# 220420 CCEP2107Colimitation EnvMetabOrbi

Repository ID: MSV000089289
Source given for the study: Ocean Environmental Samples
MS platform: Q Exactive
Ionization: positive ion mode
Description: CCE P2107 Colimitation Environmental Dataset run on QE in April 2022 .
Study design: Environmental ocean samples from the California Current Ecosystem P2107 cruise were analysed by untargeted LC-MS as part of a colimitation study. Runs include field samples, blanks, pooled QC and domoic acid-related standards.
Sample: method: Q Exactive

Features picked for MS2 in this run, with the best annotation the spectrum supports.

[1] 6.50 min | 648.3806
m/z 87.044: 0.047 "C4H7O2+";
m/z 89.060: 0.160 "C4H9O2+";
m/z 99.044: 0.035;
m/z 101.060: 0.157 "C5H9O2+";
m/z 113.060: 0.339 "C6H9O2+";
m/z 117.055: 1.000 "C5H9O3+";
m/z 133.086: 0.112 "C6H13O3+";
m/z 145.086: 0.189 "C7H13O3+";
m/z 161.081: 0.106 "C7H13O4+";
m/z 648.384: 0.039 "C28H58NO15+ precursor"
Result: C28H58NO15+; most likely C28H54O15 as [M+NH4]+. No structure assigned. Class: Carboxylic acids and derivatives. (p = 0.97).
Candidates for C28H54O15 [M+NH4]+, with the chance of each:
CCOC(=O)CCOCCOCCOCCOCCOCCOCCOCCOCCOCCOCCOCC(=O)OC 11%
COC(=O)CCOCCOCCOCCOCCOCCOCCOCCOCCOCCOCCOCCC(=O)OC 7%
COC(=O)COCCOCCOCCOCCOCCOCCOCCOCCOCCOCCOCCOCC1CO1 (in silico) 6%
CCOC(=O)CCOCCOCCOCCOCCOCCOCCOCCOCCOCCOCCOCCC(=O)O 4%
not listed 72%

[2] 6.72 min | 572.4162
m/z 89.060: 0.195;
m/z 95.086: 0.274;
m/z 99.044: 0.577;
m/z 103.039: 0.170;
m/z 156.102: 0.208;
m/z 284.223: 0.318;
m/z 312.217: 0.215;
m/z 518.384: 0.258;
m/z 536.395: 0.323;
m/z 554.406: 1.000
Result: No confident match or formula.

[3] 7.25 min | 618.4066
m/z 83.086: 0.331 "C6H11+";
m/z 87.044: 0.050 "C4H7O2+";
m/z 89.060: 0.386 "C4H9O2+";
m/z 99.044: 0.039;
m/z 111.081: 0.399 "C7H11O+";
m/z 133.086: 0.250 "C6H13O3+";
m/z 143.107: 1.000 "C8H15O2+";
m/z 155.107: 0.283 "C9H15O2+";
m/z 169.122: 0.042 "C10H17O2+";
m/z 177.113: 0.071 "C8H17O4+"
Result: C28H60NO13+; most likely C28H56O13 as [M+NH4]+. No structure assigned. (p = 0.99)

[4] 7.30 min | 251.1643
m/z 131.086: 0.345 "C10H11+";
m/z 145.101: 0.399 "C11H13+";
m/z 149.096: 0.301 "C10H13O+";
m/z 173.133: 0.574 "C13H17+ (loss of C2H6O3)";
m/z 191.107: 0.421 "C12H15O2+ (loss of C3H8O)";
m/z 205.123: 0.370 "C13H17O2+ (loss of C2H6O)";
m/z 219.138: 1.000 "C14H19O2+ (loss of CH4O)";
m/z 233.118: 0.309;
m/z 233.154: 0.417 "C15H21O2+ (loss of H2O)";
m/z 251.164: 0.491 "C15H23O3+ precursor"
Result: Level 3: related to the [M+H]+ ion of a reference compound, CC(C(=O)O)=C1CCC2(C)CCC(=O)C(C)C2C1=O, with +H2 -O (-13.9793 Da). So [M+H]+ of C15H22O3. Most simply a carbonyl reduced to CH2, position undetermined. The scaffold is a hypothesis.

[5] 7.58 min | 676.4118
m/z 87.044: 0.152 "C4H7O2+";
m/z 89.060: 0.834 "C4H9O2+";
m/z 106.065: 0.202;
m/z 117.055: 0.594 "C5H9O3+";
m/z 129.091: 0.846 "C7H13O2+";
m/z 133.086: 0.438 "C6H13O3+";
m/z 141.091: 0.225 "C8H13O2+";
m/z 177.112: 0.130 "C8H17O4+";
m/z 183.138: 1.000 "C11H19O2+";
m/z 225.102: 0.153
Result: Ion formula C30H62NO15+; adduct and structure open. (p = 0.99)

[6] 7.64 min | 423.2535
m/z 93.070: 0.133 "C7H9+";
m/z 105.070: 0.139 "C8H9+";
m/z 107.086: 0.150 "C8H11+";
m/z 119.086: 0.139 "C9H11+";
m/z 145.101: 0.171 "C11H13+";
m/z 151.075: 0.155 "C9H11O2+";
m/z 157.101: 0.161 "C12H13+";
m/z 165.091: 0.134 "C10H13O2+";
m/z 197.133: 0.134 "C15H17+";
m/z 423.254: 1.000 "C27H35O4+ precursor"
Result: Ion formula C27H35O4+; adduct and structure open. (p = 0.97)

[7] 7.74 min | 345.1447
m/z 135.080: 0.092 "C9H11O+";
m/z 227.119: 0.281 "C14H15N2O+";
m/z 253.098: 0.473 "C15H13N2O2+ (loss of C3H8O3)";
m/z 267.112: 0.081;
m/z 269.129: 0.175 "C16H17N2O2+ (loss of C2H4O3)";
m/z 271.109: 0.199 "C15H15N2O3+ (loss of C3H6O2)";
m/z 295.108: 1.000 "C17H15N2O3+ (loss of CH6O2)";
m/z 299.164: 0.094;
m/z 313.118: 0.656 "C17H17N2O4+ (loss of CH4O)";
m/z 327.159: 0.130
Result: C18H21N2O5+; most likely C18H20N2O5 as [M+H]+. No structure assigned. (p = 0.96)

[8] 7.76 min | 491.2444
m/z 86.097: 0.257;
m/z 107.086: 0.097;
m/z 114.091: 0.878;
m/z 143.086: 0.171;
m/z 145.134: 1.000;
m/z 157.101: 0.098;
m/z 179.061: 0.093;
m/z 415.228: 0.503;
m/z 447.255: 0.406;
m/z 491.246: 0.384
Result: Unassigned.

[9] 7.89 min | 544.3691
m/z 83.086: 0.080 "C6H11+";
m/z 89.060: 0.333 "C4H9O2+";
m/z 97.101: 0.339 "C7H13+";
m/z 107.086: 0.057 "C8H11+";
m/z 125.096: 0.655 "C8H13O+";
m/z 133.086: 0.268 "C6H13O3+";
m/z 157.122: 1.000 "C9H17O2+";
m/z 169.122: 0.322 "C10H17O2+";
m/z 177.112: 0.070 "C8H17O4+";
m/z 371.228: 0.087 "C16H35O9+"
Result: C25H54NO11+; most likely C25H50O11 as [M+NH4]+. No structure assigned. Class: Fatty Acyls. (p = 1.00)

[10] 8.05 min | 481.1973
m/z 99.044: 0.128 "C5H7O2+";
m/z 150.092: 1.000 "C9H12NO+";
m/z 270.077: 0.061 "C15H12NO4+";
m/z 284.092: 0.086 "C16H14NO4+";
m/z 326.103: 0.065 "C18H16NO5+";
m/z 344.113: 0.109 "C18H18NO6+";
m/z 421.176: 0.055 "C24H25N2O5+ (loss of C2H4O2)";
m/z 431.160: 0.060 "C25H23N2O5+ (loss of CH6O2)";
m/z 435.192: 0.168 "C25H27N2O5+ (loss of CH2O2)";
m/z 463.186: 0.068 "C26H27N2O6+ (loss of H2O)"
Result: C26H29N2O7+; most likely C26H28N2O7 as [M+H]+. No structure assigned. (p = 0.87)

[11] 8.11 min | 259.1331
m/z 107.086: 0.183 "C8H11+";
m/z 133.065: 0.231 "C9H9O+";
m/z 167.107: 0.165 "C10H15O2+ (loss of C6H4O)";
m/z 171.081: 0.639 "C12H11O+ (loss of C4H8O2)";
m/z 171.117: 0.146 "C13H15+ (loss of C3H4O3)";
m/z 199.112: 1.000 "C14H15O+ (loss of C2H4O2)";
m/z 213.128: 0.976 "C15H17O+ (loss of CH2O2)";
m/z 217.123: 0.209 "C14H17O2+ (loss of C2H2O)";
m/z 241.123: 0.685 "C16H17O2+ (loss of H2O)";
m/z 259.133: 0.429 "C16H19O3+ precursor"
Result: Ion formula C16H19O3+; adduct and structure open. (p = 1.00)

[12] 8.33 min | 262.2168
m/z 93.070: 0.146 "C7H9+";
m/z 95.086: 0.176 "C7H11+";
m/z 107.086: 0.205 "C8H11+";
m/z 121.101: 0.219 "C9H13+";
m/z 133.101: 0.183 "C10H13+";
m/z 147.117: 0.163 "C11H15+";
m/z 185.118: 0.159;
m/z 203.180: 1.000 "C15H23+ (loss of C2H5NO)";
m/z 230.118: 0.177;
m/z 262.217: 0.666 "C17H28NO+ precursor"
Result: Ion formula C17H28NO+; adduct and structure open. (p = 0.98)

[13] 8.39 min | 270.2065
m/z 81.070: 0.071 "C6H9+";
m/z 95.086: 0.081 "C7H11+";
m/z 109.101: 0.107 "C8H13+";
m/z 133.101: 0.075 "C10H13+";
m/z 189.164: 0.210 "C14H21+ (loss of CH7NO3)";
m/z 207.175: 0.131 "C14H23O+ (loss of CH5NO2)";
m/z 224.201: 0.192 "C14H26NO+ (loss of CH2O2)";
m/z 225.149: 1.000 "C13H21O3+ (loss of C2H7N)";
m/z 225.196: 0.131;
m/z 252.196: 0.195 "C15H26NO2+ (loss of H2O)"
Result: Ion formula C15H28NO3+; adduct and structure open. (p = 1.00)

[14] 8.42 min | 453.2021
m/z 150.092: 1.000 "C9H12NO+";
m/z 230.081: 0.083 "C13H12NO3+";
m/z 242.081: 0.088 "C14H12NO3+";
m/z 284.092: 0.085 "C16H14NO4+";
m/z 316.118: 0.277 "C17H18NO5+";
m/z 351.171: 0.036;
m/z 379.166: 0.149 "C22H23N2O4+ (loss of C3H6O2)";
m/z 411.192: 0.088 "C23H27N2O5+ (loss of C2H2O)";
m/z 421.176: 0.035;
m/z 453.199: 0.048 "C25H29N2O6+ precursor"
Result: Tentative composition C25H29N2O6+. (p = 0.88)

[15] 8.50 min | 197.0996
m/z 79.054: 0.029 "C6H7+";
m/z 89.042: 0.127 "C4H9S+";
m/z 105.070: 0.023;
m/z 107.086: 0.425 "C8H11+ (loss of C3H6OS)";
m/z 113.042: 0.030 "C6H9S+ (loss of C5H8O)";
m/z 149.096: 0.081 "C10H13O+ (loss of CH4S)";
m/z 153.073: 0.041 "C9H13S+ (loss of C2H4O)";
m/z 155.053: 0.050 "C8H11OS+ (loss of C3H6)";
m/z 155.089: 0.714 "C9H15S+ (loss of C2H2O)";
m/z 197.100: 1.000 "C11H17OS+ precursor"
Result: Ion formula C11H17OS+; adduct and structure open. (p = 0.92)

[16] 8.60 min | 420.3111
m/z 93.070: 0.245 "C7H9+";
m/z 94.065: 0.749 "C6H8N+";
m/z 96.081: 0.830 "C6H10N+";
m/z 105.070: 0.207 "C8H9+";
m/z 205.123: 0.256 "C13H17O2+";
m/z 384.291: 0.339 "C25H38NO2+ (loss of 2 H2O)";
m/z 385.202: 0.352;
m/z 402.301: 1.000 "C25H40NO3+ (loss of H2O)";
m/z 403.216: 0.350;
m/z 420.315: 0.365 "C25H42NO4+ precursor"
Result: Ion formula C25H42NO4+; adduct and structure open. (p = 1.00)

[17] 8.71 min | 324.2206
m/z 81.070: 0.144 "C6H9+";
m/z 95.086: 0.185 "C7H11+";
m/z 105.996: 0.083 "C2H4NO2S+";
m/z 109.101: 0.128 "C8H13+";
m/z 124.006: 0.675 "C2H6NO3S+";
m/z 224.237: 0.109 "C15H30N+ (loss of H4O4S)";
m/z 289.182: 0.115;
m/z 306.210: 1.000 "C15H32NO3S+ (loss of H2O)";
m/z 307.156: 0.091;
m/z 307.193: 0.113
Result: C15H34NO4S+; most likely C15H33NO4S as [M+H]+. No structure assigned. Class: Organic sulfonic acids and derivatives. (p = 0.96).
Candidates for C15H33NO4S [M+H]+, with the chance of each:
CCCCCCCCCCCCC(O)C(N)CS(=O)(=O)O (in silico) 13%
CC(C)CCCCCCCCCC(O)C(N)CS(=O)(=O)O (in silico) 3%
not listed 84%

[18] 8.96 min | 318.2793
m/z 84.081: 0.074 "C5H10N+";
m/z 100.076: 0.325 "C5H10NO+";
m/z 138.128: 0.184 "C9H16N+";
m/z 151.136: 0.034;
m/z 164.144: 0.034 "C11H18N+";
m/z 206.191: 0.051 "C14H24N+";
m/z 260.238: 0.037 "C18H30N+ (loss of C3H6O)";
m/z 300.269: 0.057 "C21H34N+ (loss of H2O)";
m/z 301.180: 0.028;
m/z 318.280: 1.000 "C21H36NO+ precursor"
Result: Ion formula C21H36NO+; adduct and structure open. (p = 0.99)

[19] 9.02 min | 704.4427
m/z 83.086: 0.114 "C6H11+";
m/z 89.060: 0.270 "C4H9O2+";
m/z 97.101: 0.523 "C7H13+";
m/z 107.086: 0.094 "C8H11+";
m/z 117.055: 0.917 "C5H9O3+";
m/z 125.096: 0.890 "C8H13O+";
m/z 133.086: 0.190 "C6H13O3+";
m/z 157.123: 1.000 "C9H17O2+";
m/z 161.081: 0.079 "C7H13O4+";
m/z 169.123: 0.295 "C10H17O2+"
Result: C32H66NO15+; most likely C32H62O15 as [M+NH4]+. No structure assigned. (p = 0.99)

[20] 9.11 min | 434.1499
m/z 81.070: 0.535 "C6H9+";
m/z 109.065: 1.000 "C7H9O+";
m/z 126.091: 0.565 "C7H12NO+";
m/z 159.081: 0.198 "C11H11O+";
m/z 161.096: 0.199 "C11H13O+";
m/z 166.087: 0.159 "C9H12NO2+";
m/z 195.057: 0.319 "C11H12ClO+";
m/z 223.052: 0.223 "C12H12ClO2+";
m/z 305.131: 0.287 "C18H22ClO2+";
m/z 416.139: 0.586 "C20H28Cl2NO4+ (loss of H2O)"
Result: C20H30Cl2NO5+; most likely C20H29Cl2NO5 as [M+H]+. No structure assigned. (p = 0.90)

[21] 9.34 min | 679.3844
m/z 83.086: 1.000 "C6H11+";
m/z 85.065: 0.115 "C5H9O+";
m/z 93.070: 0.050 "C7H9+";
m/z 109.101: 0.044 "C8H13+";
m/z 111.081: 0.606 "C7H11O+";
m/z 129.091: 0.244 "C7H13O2+";
m/z 133.101: 0.036;
m/z 225.091: 0.043 "C15H13O2+";
m/z 411.181: 0.148 "C24H27O6+";
m/z 679.386: 0.365 "C40H55O9+ precursor"
Result: Tentative composition C40H55O9+. (p = 0.75)

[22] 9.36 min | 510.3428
m/z 86.097: 0.035;
m/z 104.107: 1.000 "C5H14NO+";
m/z 132.102: 0.199 "C6H14NO2+";
m/z 510.343: 0.652 "C28H48NO7+ precursor"
Result: Ion formula C28H48NO7+; adduct and structure open. (p = 0.91)

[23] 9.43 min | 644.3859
m/z 81.070: 0.114 "C6H9+";
m/z 85.029: 0.146 "C4H5O2+";
m/z 89.060: 0.130 "C4H9O2+";
m/z 95.086: 0.204 "C7H11+";
m/z 102.055: 0.467;
m/z 109.101: 0.138 "C8H13+";
m/z 133.086: 0.115 "C6H13O3+";
m/z 211.206: 0.194 "C14H27O+";
m/z 285.243: 1.000 "C17H33O3+";
m/z 303.253: 0.240 "C17H35O4+"
Result: Ion formula C29H58NO14+; adduct and structure open. (p = 0.99)

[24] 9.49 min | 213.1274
m/z 88.076: 0.143;
m/z 95.085: 0.088 "C7H11+";
m/z 121.101: 0.095 "C9H13+ (loss of C6H4O)";
m/z 143.086: 0.094 "C11H11+ (loss of C4H6O)";
m/z 170.073: 0.279 "C12H10O+•";
m/z 171.081: 0.900 "C12H11O+ (loss of C3H6)";
m/z 171.117: 0.144 "C13H15+ (loss of C2H2O)";
m/z 183.081: 0.111 "C13H11O+ (loss of C2H6)";
m/z 198.104: 0.161 "C14H14O+•";
m/z 213.127: 1.000 "C15H17O+ precursor"
Result: Ion formula C15H17O+; adduct and structure open. (p = 1.00)

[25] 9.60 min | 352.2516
m/z 81.070: 0.186 "C6H9+";
m/z 83.086: 0.073 "C6H11+";
m/z 95.086: 0.208 "C7H11+";
m/z 105.996: 0.099 "C2H4NO2S+";
m/z 109.101: 0.139 "C8H13+";
m/z 115.075: 0.139 "C6H11O2+";
m/z 124.006: 0.665 "C2H6NO3S+";
m/z 252.269: 0.141 "C17H34N+ (loss of H4O4S)";
m/z 334.241: 1.000 "C17H36NO3S+ (loss of H2O)";
m/z 352.252: 0.279 "C17H38NO4S+ precursor"
Result: C17H38NO4S+; most likely C17H37NO4S as [M+H]+. No structure assigned. (p = 0.95).
Candidates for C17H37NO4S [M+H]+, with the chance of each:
Capnine, CC(C)CCCCCCCCCCCC(O)C(N)CS(=O)(=O)O 30%
CCCCCCCCCCCCCCC(O)C(N)CS(=O)(=O)O (in silico) 8%
not listed 62%

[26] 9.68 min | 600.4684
m/z 87.044: 0.046 "C4H7O2+";
m/z 89.060: 1.000 "C4H9O2+";
m/z 101.060: 0.627 "C5H9O2+";
m/z 117.091: 0.022;
m/z 133.086: 0.736 "C6H13O3+";
m/z 177.112: 0.212 "C8H17O4+";
m/z 221.138: 0.036;
m/z 283.176: 0.048 "C12H27O7+";
m/z 327.201: 0.029;
m/z 371.228: 0.403 "C16H35O9+"
Result: [M+NH4]+ of C30H62O10: Polidocanol, CCCCCCCCCCCCOCCOCCOCCOCCOCCOCCOCCOCCOCCO, or an isomer much like it. Class: Organooxygen compounds. (p = 0.92).
Candidates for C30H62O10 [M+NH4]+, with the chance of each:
Polidocanol, CCCCCCCCCCCCOCCOCCOCCOCCOCCOCCOCCOCCOCCO 41%
not listed 59%

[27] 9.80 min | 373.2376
m/z 81.070: 0.169 "C6H9+";
m/z 93.070: 0.188 "C7H9+";
m/z 95.086: 0.169 "C7H11+";
m/z 107.086: 0.583 "C8H11+";
m/z 109.101: 0.246 "C8H13+";
m/z 119.086: 0.196 "C9H11+";
m/z 121.101: 0.179 "C9H13+";
m/z 139.075: 0.406 "C8H11O2+";
m/z 151.112: 1.000 "C10H15O+";
m/z 373.237: 0.264 "C23H33O4+ precursor"
Result: C23H33O4+; most likely C23H32O4 as [M+H]+. No structure assigned. (p = 0.84).
Candidates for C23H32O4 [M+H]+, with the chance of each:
Prorenoate, CC12CCC(=O)C=C1C1CC1C1C2CCC2(C)C1CCC2(O)CCC(=O)O 45%
CC(=O)C12OC1CC1C3CC=C4C(CCC(O)C4(C)C)C3(C)C(=O)CC12C 3%
not listed 52%

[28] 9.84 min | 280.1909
m/z 95.086: 0.053 "C7H11+";
m/z 121.101: 0.029;
m/z 125.060: 0.168 "C7H9O2+";
m/z 139.112: 1.000 "C9H15O+";
m/z 156.138: 0.810 "C9H18NO+";
m/z 166.131: 0.034;
m/z 192.110: 0.026;
m/z 231.138: 0.059 "C15H19O2+ (loss of CH7NO)";
m/z 234.157: 0.165;
m/z 262.152: 0.203
Result: Ion formula C16H26NO3+; adduct and structure open. (p = 1.00)

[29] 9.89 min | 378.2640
m/z 79.054: 0.672 "C6H7+";
m/z 81.070: 1.000 "C6H9+";
m/z 91.054: 0.977 "C7H7+";
m/z 93.070: 0.791 "C7H9+";
m/z 105.070: 0.882 "C8H9+";
m/z 117.070: 0.959 "C9H9+";
m/z 119.086: 0.801 "C9H11+";
m/z 131.086: 0.941 "C10H11+";
m/z 143.086: 0.793 "C11H11+";
m/z 145.101: 0.721 "C11H13+"
Result: Ion formula C22H36NO4+; adduct and structure open. (p = 1.00)

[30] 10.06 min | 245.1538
m/z 121.101: 0.087 "C9H13+";
m/z 143.086: 0.107 "C11H11+";
m/z 157.102: 0.113 "C12H13+ (loss of C4H8O2)";
m/z 161.096: 0.132 "C11H13O+ (loss of C5H8O)";
m/z 171.117: 0.117 "C13H15+ (loss of C3H6O2)";
m/z 185.133: 0.143 "C14H17+ (loss of C2H4O2)";
m/z 199.148: 0.105 "C15H19+ (loss of CH2O2)";
m/z 203.107: 0.084 "C13H15O2+ (loss of C3H6)";
m/z 227.143: 0.113 "C16H19O+ (loss of H2O)";
m/z 245.154: 1.000 "C16H21O2+ precursor"
Result: Ion formula C16H21O2+; adduct and structure open. (p = 1.00)

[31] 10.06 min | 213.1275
m/z 88.076: 0.027;
m/z 143.086: 0.034;
m/z 155.085: 0.024;
m/z 157.102: 0.025;
m/z 170.073: 0.322 "C12H10O+•";
m/z 171.081: 1.000 "C12H11O+ (loss of C3H6)";
m/z 171.117: 0.070 "C13H15+ (loss of C2H2O)";
m/z 183.081: 0.090 "C13H11O+ (loss of C2H6)";
m/z 198.104: 0.173 "C14H14O+•";
m/z 213.127: 0.721 "C15H17O+ precursor"
Result: Ion formula C15H17O+; adduct and structure open. (p = 1.00)

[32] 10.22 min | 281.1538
m/z 161.133: 0.112 "C12H17+";
m/z 165.091: 0.301 "C10H13O2+";
m/z 175.076: 1.000 "C11H11O2+";
m/z 207.138: 0.313;
m/z 223.149: 0.115 "C17H19+ (loss of C2H2O2)";
m/z 239.180: 0.099;
m/z 249.149: 0.237;
m/z 249.185: 0.107;
m/z 263.143: 0.944 "C19H19O+ (loss of H2O)";
m/z 281.154: 0.618 "C19H21O2+ precursor"
Result: C19H21O2+; most likely C19H20O2 as [M+H]+. No structure assigned. (p = 0.83)

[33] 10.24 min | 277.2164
m/z 95.086: 0.242 "C7H11+";
m/z 121.101: 1.000 "C9H13+";
m/z 123.117: 0.250 "C9H15+";
m/z 139.112: 0.413 "C9H15O+";
m/z 147.117: 0.293 "C11H15+";
m/z 203.107: 0.198;
m/z 217.159: 0.689 "C15H21O+ (loss of C3H8O)";
m/z 245.154: 0.219;
m/z 259.206: 0.521 "C18H27O+ (loss of H2O)";
m/z 277.216: 0.385 "C18H29O2+ precursor"
Result: Ion formula C18H29O2+; adduct and structure open. (p = 1.00)

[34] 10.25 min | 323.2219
m/z 81.070: 0.182 "C6H9+";
m/z 93.070: 0.145 "C7H9+";
m/z 95.086: 0.191 "C7H11+";
m/z 107.086: 0.170 "C8H11+";
m/z 109.101: 0.171 "C8H13+";
m/z 119.086: 0.146 "C9H11+";
m/z 121.101: 0.155 "C9H13+";
m/z 133.101: 0.150 "C10H13+";
m/z 221.154: 1.000 "C14H21O2+";
m/z 249.185: 0.505 "C16H25O2+ (loss of C3H6O2)"
Result: Level 3: related to the [M+H-H2O]+ ion of Walleminone, C=C1CC(O)C(O)C(C)C(=O)CC2C1CC2(C)C, with +C4H8O2 (+88.0524 Da). Ion formula C19H31O4+. The link is tentative.

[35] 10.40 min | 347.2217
m/z 81.070: 0.592 "C6H9+";
m/z 97.065: 0.637 "C6H9O+";
m/z 107.086: 0.853 "C8H11+";
m/z 109.101: 0.717 "C8H13+";
m/z 121.101: 0.709 "C9H13+";
m/z 125.060: 1.000 "C7H9O2+";
m/z 135.117: 0.620 "C10H15+";
m/z 151.112: 0.615 "C10H15O+";
m/z 201.128: 0.601 "C14H17O+";
m/z 255.175: 0.567 "C18H23O+ (loss of C3H8O3)"
Result: Level 3: related to the [M+H]+ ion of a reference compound, CC1=CC(=O)C(=O)C(C)CC(CO)C(C)CC2C=C(C)C2CC1, with +CO (+27.9949 Da). Ion C21H31O4+, neutral C21H30O4. The link is tentative.

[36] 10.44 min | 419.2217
m/z 107.086: 0.161 "C8H11+";
m/z 109.101: 0.101 "C8H13+";
m/z 197.097: 0.106 "C14H13O+";
m/z 239.107: 0.139 "C16H15O2+";
m/z 271.133: 0.344 "C17H19O3+";
m/z 302.166: 0.153;
m/z 344.177: 0.202 "C24H24O2+•";
m/z 345.185: 0.536 "C24H25O2+ (loss of C3H6O2)";
m/z 359.202: 0.148;
m/z 387.196: 1.000 "C26H27O3+ (loss of CH4O)"
Result: Ion formula C27H31O4+; adduct and structure open. (p = 0.91)

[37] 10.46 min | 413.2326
m/z 107.086: 0.519 "C8H11+";
m/z 119.086: 0.610 "C9H11+";
m/z 121.101: 0.446 "C9H13+";
m/z 161.096: 0.821 "C11H13O+";
m/z 185.096: 0.373 "C13H13O+";
m/z 187.112: 0.661 "C13H15O+";
m/z 229.123: 0.549 "C15H17O2+";
m/z 281.154: 0.897 "C19H21O2+";
m/z 353.211: 0.480 "C23H29O3+ (loss of C2H4O2)";
m/z 395.221: 1.000 "C25H31O4+ (loss of H2O)"
Result: Ion formula C25H33O5+; adduct and structure open. (p = 0.99)

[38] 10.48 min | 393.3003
m/z 81.070: 0.757 "C6H9+";
m/z 95.086: 0.744 "C7H11+";
m/z 107.086: 0.793 "C8H11+";
m/z 109.101: 0.749 "C8H13+";
m/z 119.086: 0.667 "C9H11+";
m/z 121.101: 1.000 "C9H13+";
m/z 133.101: 0.651 "C10H13+";
m/z 139.112: 0.671 "C9H15O+";
m/z 163.112: 0.961 "C11H15O+";
m/z 181.122: 0.931
Result: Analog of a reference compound (CC1(C(=O)O)CCC2(C)CCC3(C)C(=C2C1)CC(=O)C1C2(C)CCC(=O)C(C)(C)C2CCC13C); mass difference -76.0313, -C6H4. Ion C24H41O4+, neutral C24H40O4. The formula is firmer than the structure.
